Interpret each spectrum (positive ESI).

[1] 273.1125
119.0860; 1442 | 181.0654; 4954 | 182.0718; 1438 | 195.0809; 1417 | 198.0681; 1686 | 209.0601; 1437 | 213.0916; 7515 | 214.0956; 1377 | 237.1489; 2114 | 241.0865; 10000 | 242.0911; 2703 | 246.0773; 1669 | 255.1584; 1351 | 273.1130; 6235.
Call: Composition C16H17O4+; not identified further. Observed at 10.3 min.
Peaks: 119.0860: C9H11+; 181.0654: C13H9O+; 195.0809: C14H11O+; 198.0681: C13H10O2+•; 209.0601: C14H9O2+; 213.0916: C14H13O2+; 241.0865: C15H13O3+; 273.1130: C16H17O4+ precursor

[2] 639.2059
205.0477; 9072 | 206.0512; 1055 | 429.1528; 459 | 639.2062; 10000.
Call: Likely formula C31H36O13 ([M+Na]+, ion C31H36NaO13+). Observed at 10.3 min.
Peaks: 205.0477: C9H10NaO4+; 639.2062: C31H36NaO13+ precursor

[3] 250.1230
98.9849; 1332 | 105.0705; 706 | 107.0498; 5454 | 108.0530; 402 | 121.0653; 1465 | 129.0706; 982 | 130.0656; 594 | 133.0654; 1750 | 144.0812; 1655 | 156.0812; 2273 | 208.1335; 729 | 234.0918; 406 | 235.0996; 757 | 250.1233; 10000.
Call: Composition C17H16NO+; not identified further. Observed at 10.3 min.
Peaks: 105.0705: C8H9+; 107.0498: C7H7O+; 121.0653: C8H9O+; 129.0706: C10H9+; 130.0656: C9H8N+; 133.0654: C9H9O+; 144.0812: C10H10N+; 156.0812: C11H10N+; 234.0918: C16H12NO+; 235.0996: C16H13NO+•; 250.1233: C17H16NO+ precursor

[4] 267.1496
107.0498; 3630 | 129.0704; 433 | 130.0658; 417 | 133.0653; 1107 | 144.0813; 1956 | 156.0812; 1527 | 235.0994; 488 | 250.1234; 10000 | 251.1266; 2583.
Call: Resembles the [M+H]+ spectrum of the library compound (c1coc(CNCCc2c[nH]c3ccccc23)c1, m/z 241.1335); the precursor differs by +C2H2. Ion C17H19N2O+, neutral C17H18N2O. The formula is firmer than the structure. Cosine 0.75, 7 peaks. Observed at 10.3 min.
Peaks: 107.0498: C7H7O+; 130.0658: C9H8N+; 133.0653: C9H9O+; 144.0813: C10H10N+; 156.0812: C11H10N+; 250.1234: C17H16NO+

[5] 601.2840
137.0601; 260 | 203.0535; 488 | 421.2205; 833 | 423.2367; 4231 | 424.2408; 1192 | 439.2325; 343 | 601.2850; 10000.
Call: Likely formula C27H46O13 ([M+Na]+, ion C27H46NaO13+). Observed at 10.3 min.
Peaks: 137.0601: C8H9O2+; 203.0535: C6H12NaO6+; 423.2367: C21H36NaO7+; 439.2325: C21H36NaO8+; 601.2850: C27H46NaO13+ precursor
Structure candidates for C27H46O13 [M+Na]+, most likely first: CC(=CCOC1OC(CO)C(O)C(O)C1O)CCC=C(C)C(O)CC=C(C)COC1OC(CO)C(O)C(O)C1O (in silico) (14%); none of these (86%)

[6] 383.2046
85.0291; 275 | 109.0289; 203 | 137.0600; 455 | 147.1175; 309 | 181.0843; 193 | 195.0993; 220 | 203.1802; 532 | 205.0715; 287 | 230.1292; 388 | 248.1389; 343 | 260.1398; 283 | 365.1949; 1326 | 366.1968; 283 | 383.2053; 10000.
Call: Likely formula C18H32O7 ([M+Na]+, ion C18H32NaO7+). Observed at 10.3 min.
Peaks: 85.0291: C4H5O2+; 109.0289: C6H5O2+; 137.0600: C8H9O2+; 147.1175: C11H15+; 181.0843: C8H14NaO3+; 195.0993: C9H16NaO3+; 203.1802: C15H23+; 205.0715: C8H13O6+; 365.1949: C18H30NaO6+; 383.2053: C18H32NaO7+ precursor

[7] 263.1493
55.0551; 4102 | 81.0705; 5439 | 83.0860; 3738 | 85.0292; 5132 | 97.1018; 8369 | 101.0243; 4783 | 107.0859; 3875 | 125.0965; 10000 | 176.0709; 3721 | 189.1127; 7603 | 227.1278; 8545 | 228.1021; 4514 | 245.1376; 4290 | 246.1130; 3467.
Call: Likely formula C12H22O6 ([M+H]+, ion C12H23O6+). Observed at 10.3 min.
Peaks: 55.0551: C4H7+; 81.0705: C6H9+; 83.0860: C6H11+; 85.0292: C4H5O2+; 97.1018: C7H13+; 101.0243: C4H5O3+; 107.0859: C8H11+; 125.0965: C8H13O+; 189.1127: C9H17O4+

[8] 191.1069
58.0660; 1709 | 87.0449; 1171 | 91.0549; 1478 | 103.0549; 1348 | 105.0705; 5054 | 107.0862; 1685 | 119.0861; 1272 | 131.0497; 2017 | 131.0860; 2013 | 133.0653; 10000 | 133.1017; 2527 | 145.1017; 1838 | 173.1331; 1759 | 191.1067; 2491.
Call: Composition C12H15O2+; not identified further. Observed at 10.3 min.
Peaks: 87.0449: C4H7O2+; 91.0549: C7H7+; 103.0549: C8H7+; 105.0705: C8H9+; 107.0862: C8H11+; 119.0861: C9H11+; 131.0497: C9H7O+; 131.0860: C10H11+; 133.0653: C9H9O+; 133.1017: C10H13+; 145.1017: C11H13+; 191.1067: C12H15O2+ precursor

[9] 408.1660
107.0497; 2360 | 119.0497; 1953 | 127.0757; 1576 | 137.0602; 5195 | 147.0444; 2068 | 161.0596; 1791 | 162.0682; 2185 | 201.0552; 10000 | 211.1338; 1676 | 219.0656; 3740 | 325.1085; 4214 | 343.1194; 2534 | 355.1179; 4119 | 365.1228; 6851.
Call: Likely formula C20H22O8 ([M+NH4]+, ion C20H26NO8+). Observed at 10.4 min.
Peaks: 107.0497: C7H7O+; 119.0497: C8H7O+; 127.0757: C7H11O2+; 137.0602: C8H9O2+; 147.0444: C9H7O2+; 161.0596: C10H9O2+; 162.0682: C10H10O2+•; 201.0552: C12H9O3+; 211.1338: C12H19O3+; 219.0656: C12H11O4+; 325.1085: C19H17O5+; 343.1194: C19H19O6+

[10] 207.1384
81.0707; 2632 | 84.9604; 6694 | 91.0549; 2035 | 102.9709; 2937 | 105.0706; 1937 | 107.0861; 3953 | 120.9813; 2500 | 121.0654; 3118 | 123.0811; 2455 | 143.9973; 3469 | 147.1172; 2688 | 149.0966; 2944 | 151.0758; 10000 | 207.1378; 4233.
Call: Composition C13H19O2+; not identified further. Observed at 10.4 min.
Peaks: 81.0707: C6H9+; 91.0549: C7H7+; 105.0706: C8H9+; 107.0861: C8H11+; 121.0654: C8H9O+; 123.0811: C8H11O+; 147.1172: C11H15+; 149.0966: C10H13O+; 151.0758: C9H11O2+; 207.1378: C13H19O2+ precursor
Structure candidates for C13H18O2 [M+H]+, most likely first: CC1=CCC2(O1)C(C)=CC(=O)CC2(C)C (24%); 4-Oxo-b-ionone, CC(=O)C=CC1=C(C)C(=O)CCC1(C)C (8%); C=CC1OC1C1C(C)=CC(=O)CC1(C)C (in silico) (3%); none of these (65%)

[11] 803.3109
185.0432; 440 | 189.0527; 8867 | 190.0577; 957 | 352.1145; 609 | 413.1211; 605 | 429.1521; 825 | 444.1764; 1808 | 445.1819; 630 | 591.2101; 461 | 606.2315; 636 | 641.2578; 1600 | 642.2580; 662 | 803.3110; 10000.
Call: Likely formula C38H52O17 ([M+Na]+, ion C38H52NaO17+). Class: Lignan glycosides. Observed at 10.4 min.
Peaks: 185.0432: C6H10NaO5+; 189.0527: C9H10NaO3+; 429.1521: C30H21O3+; 591.2101: C29H35O13+; 803.3110: C38H52NaO17+ precursor
Structure candidates for C38H52O17 [M+Na]+, most likely first: COc1cc(C(O)C(CO)Oc2c(OC)cc(CC(CO)C(CO)Cc3cc(OC)c(OC4OC(CO)C(O)C(O)C4O)c(OC)c3)cc2OC)ccc1O (in silico) (14%); none of these (86%)

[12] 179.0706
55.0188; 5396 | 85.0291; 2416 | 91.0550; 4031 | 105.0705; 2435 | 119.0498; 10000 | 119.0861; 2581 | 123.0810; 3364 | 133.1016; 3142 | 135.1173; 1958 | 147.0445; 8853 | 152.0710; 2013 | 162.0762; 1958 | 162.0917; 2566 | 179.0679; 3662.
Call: Composition C10H11O3+; not identified further. Observed at 10.4 min.
Peaks: 55.0188: C3H3O+; 85.0291: C4H5O2+; 91.0550: C7H7+; 105.0705: C8H9+; 119.0498: C8H7O+; 123.0810: C8H11O+; 147.0445: C9H7O2+
Structure candidates for C10H10O3 [M+H]+, most likely first: Methyl 4-hydroxycinnamate, COC(=O)C=Cc1ccc(O)cc1 (10%); Coniferyl aldehyde, COc1cc(C=CC=O)ccc1O (6%); none of these (84%)

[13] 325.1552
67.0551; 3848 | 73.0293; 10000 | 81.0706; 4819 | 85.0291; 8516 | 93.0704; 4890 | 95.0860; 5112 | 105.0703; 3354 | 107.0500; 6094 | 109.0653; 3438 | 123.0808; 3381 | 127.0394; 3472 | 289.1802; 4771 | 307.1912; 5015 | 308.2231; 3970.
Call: Formula only (level 4): C19H20N2O3, [M+H]+. Observed at 10.4 min.
Peaks: 67.0551: C5H7+; 73.0293: C3H5O2+; 81.0706: C6H9+; 85.0291: C4H5O2+; 93.0704: C7H9+; 95.0860: C7H11+; 105.0703: C8H9+; 107.0500: C7H7O+; 109.0653: C7H9O+; 123.0808: C8H11O+; 127.0394: C6H7O3+

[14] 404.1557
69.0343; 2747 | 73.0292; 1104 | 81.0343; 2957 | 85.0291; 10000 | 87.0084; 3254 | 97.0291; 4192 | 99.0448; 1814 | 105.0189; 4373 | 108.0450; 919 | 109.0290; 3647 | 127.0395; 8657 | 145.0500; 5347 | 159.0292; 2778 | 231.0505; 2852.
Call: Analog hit: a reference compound | Cc1cc(OC2OC(COC(=O)CC(=O)O)C(O)C(O)C2O)c(C(C)C)cc1O | [M+NH4]+ | delta -28.0313 | -C2H4. Formula C17H22O10, [M+NH4]+. Observed at 10.4 min.
Peaks: 69.0343: C4H5O+; 73.0292: C3H5O2+; 81.0343: C5H5O+; 85.0291: C4H5O2+; 87.0084: C3H3O3+; 97.0291: C5H5O2+; 99.0448: C5H7O2+; 105.0189: C3H5O4+; 108.0450: C6H6NO+; 109.0290: C6H5O2+; 127.0395: C6H7O3+; 145.0500: C6H9O4+; 159.0292: C6H7O5+; 231.0505: C9H11O7+

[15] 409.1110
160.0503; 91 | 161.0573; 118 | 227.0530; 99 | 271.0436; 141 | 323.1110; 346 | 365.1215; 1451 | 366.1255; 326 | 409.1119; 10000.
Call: Likely formula C17H22O10 ([M+Na]+, ion C17H22NaO10+). Observed at 10.4 min.
Peaks: 161.0573: C8H10NaO2+; 227.0530: C8H12NaO6+; 271.0436: C9H12NaO8+; 323.1110: C14H20NaO7+; 365.1215: C16H22NaO8+; 409.1119: C17H22NaO10+ precursor
Structure candidates for C17H22O10 [M+Na]+, most likely first: COc1cc(C)ccc1OC1OC(COC(=O)CC(=O)O)C(O)C(O)C1O (in silico) (8%); O=C(O)CC(=O)OCC1OC(OCCc2ccc(O)cc2)C(O)C(O)C1O (4%); none of these (88%)

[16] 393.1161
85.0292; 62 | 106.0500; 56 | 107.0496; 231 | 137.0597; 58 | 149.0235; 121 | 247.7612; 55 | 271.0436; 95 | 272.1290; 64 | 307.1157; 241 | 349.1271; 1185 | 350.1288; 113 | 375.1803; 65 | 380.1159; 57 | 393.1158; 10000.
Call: Likely formula C17H22O9 ([M+Na]+, ion C17H22NaO9+). Class: Organooxygen compounds. Observed at 10.4 min.
Peaks: 85.0292: C4H5O2+; 107.0496: C7H7O+; 137.0597: C8H9O2+; 149.0235: C8H5O3+; 271.0436: C9H12NaO8+; 349.1271: C16H22NaO7+; 393.1158: C17H22NaO9+ precursor
Structure candidates for C17H22O9 [M+Na]+, most likely first: O=C(O)CC(=O)OCC1OC(OCCc2ccccc2)C(O)C(O)C1O (in silico) (16%); none of these (84%)

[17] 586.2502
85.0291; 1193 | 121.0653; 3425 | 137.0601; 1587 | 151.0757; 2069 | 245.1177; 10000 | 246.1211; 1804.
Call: Likely formula C27H36O13 ([M+NH4]+, ion C27H40NO13+). Class: Stilbenes. Observed at 10.4 min.
Peaks: 85.0291: C4H5O2+; 121.0653: C8H9O+; 137.0601: C8H9O2+; 151.0757: C9H11O2+; 245.1177: C15H17O3+

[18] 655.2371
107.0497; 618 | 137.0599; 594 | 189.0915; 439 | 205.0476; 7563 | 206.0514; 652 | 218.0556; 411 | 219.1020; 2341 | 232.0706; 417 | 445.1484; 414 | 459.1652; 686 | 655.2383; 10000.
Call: Likely formula C32H40O13 ([M+Na]+, ion C32H40NaO13+). Observed at 10.4 min.
Peaks: 107.0497: C7H7O+; 137.0599: C8H9O2+; 189.0915: C12H13O2+; 205.0476: C9H10NaO4+; 219.1020: C13H15O3+; 445.1484: C21H26NaO9+; 459.1652: C22H28NaO9+; 655.2383: C32H40NaO13+ precursor

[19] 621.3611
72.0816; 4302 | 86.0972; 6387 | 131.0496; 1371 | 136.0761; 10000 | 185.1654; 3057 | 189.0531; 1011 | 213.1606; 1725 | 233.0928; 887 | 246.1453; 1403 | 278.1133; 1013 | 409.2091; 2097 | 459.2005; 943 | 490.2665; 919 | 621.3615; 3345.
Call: Likely formula C30H48N6O8 ([M+H]+, ion C30H49N6O8+). Observed at 10.5 min.
Peaks: 72.0816: C4H10N+; 86.0972: C5H12N+; 131.0496: C9H7O+; 136.0761: C8H10NO+; 185.1654: C10H21N2O+; 189.0531: C7H5N6O+; 213.1606: C11H21N2O2+; 233.0928: C12H13N2O3+; 246.1453: C10H20N3O4+; 278.1133: C11H14N6O3+•; 409.2091: C19H29N4O6+; 621.3615: C30H49N6O8+ precursor

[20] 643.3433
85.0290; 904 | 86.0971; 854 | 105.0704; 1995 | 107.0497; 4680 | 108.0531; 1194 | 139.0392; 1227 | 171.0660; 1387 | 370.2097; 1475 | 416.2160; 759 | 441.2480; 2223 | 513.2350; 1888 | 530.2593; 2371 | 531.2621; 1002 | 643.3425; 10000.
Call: Likely formula C30H48N6O8 ([M+Na]+, ion C30H48N6NaO8+). This ion alone may not settle the call. Observed at 10.5 min.
Peaks: 85.0290: C4H5O2+; 86.0971: C5H12N+; 105.0704: C8H9+; 107.0497: C7H7O+; 139.0392: C7H7O3+; 370.2097: C16H28N5O5+; 416.2160: C17H30N5O7+; 513.2350: C24H34N4NaO7+; 643.3425: C30H48N6NaO8+ precursor

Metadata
Sample origin: Cyrtopodium glutiniferum
Instrument: Q Exactive Plus
Preparation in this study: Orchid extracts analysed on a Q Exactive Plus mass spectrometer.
Title: Cyrtopodium glutiniferum Atlantic Forest
